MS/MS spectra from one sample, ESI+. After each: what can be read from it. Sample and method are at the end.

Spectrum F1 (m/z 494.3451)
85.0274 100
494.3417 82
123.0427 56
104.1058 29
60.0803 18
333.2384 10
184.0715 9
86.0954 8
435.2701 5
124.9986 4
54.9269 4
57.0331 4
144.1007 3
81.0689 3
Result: Level 3: CAR 21:4;O2 | C28H47NO6 | [M+H]+. The places of the oxygens and of any double bond are not determined. RT 5.9 min.
Fragment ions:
  m/z 60.0803 C3H10N+
  m/z 85.0274 C4H5O2+
  m/z 86.0954 C5H12N+
  m/z 494.3417 C28H48NO6+ precursor

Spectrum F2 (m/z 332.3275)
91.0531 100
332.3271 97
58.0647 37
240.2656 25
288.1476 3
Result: Unassigned. RT 6.9 min.

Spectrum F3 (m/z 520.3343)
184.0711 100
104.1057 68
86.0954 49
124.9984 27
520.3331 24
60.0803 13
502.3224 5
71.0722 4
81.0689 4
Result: Not annotated. RT 7.9 min.

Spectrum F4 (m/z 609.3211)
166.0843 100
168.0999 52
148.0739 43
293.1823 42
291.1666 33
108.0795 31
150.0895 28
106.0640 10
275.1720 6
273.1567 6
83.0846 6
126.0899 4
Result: Unassigned. RT 5.4 min.

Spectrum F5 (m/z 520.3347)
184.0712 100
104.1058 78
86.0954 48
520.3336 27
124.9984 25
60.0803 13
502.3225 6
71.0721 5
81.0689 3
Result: No confident match or formula. RT 7.9 min.

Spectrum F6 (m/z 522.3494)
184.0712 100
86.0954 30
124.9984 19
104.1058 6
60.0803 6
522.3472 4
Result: Not annotated. RT 7.5 min.

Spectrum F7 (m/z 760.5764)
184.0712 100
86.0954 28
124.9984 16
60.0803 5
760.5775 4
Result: No confident match or formula. RT 8.5 min.

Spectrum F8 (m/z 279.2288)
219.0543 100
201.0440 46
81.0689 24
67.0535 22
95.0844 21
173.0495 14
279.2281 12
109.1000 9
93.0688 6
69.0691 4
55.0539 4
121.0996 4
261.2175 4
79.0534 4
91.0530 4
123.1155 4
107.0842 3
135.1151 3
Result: Unassigned. RT 5.9 min.

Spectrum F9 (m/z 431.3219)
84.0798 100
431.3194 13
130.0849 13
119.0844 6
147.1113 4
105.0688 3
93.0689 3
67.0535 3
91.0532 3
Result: No confident match or formula. RT 6.6 min.

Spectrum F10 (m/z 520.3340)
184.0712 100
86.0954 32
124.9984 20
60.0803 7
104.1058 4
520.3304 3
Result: Unknown. RT 7.1 min.

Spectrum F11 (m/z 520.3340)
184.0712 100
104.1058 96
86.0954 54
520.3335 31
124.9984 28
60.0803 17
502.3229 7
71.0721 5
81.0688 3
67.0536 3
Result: Not annotated. RT 7.3 min.

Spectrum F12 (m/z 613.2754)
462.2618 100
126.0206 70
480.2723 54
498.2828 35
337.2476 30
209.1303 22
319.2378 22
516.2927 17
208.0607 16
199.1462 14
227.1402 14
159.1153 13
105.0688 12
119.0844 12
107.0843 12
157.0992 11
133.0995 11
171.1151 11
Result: Not annotated. RT 7.5 min.

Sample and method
Sample origin: Mus musculus
Acquired on: Q Exactive
Strain: C57BL/6J
Material: feces
Method: Q Exactive
Dataset: Hyperglycemic Gut Antibiotic Resilience
MassIVE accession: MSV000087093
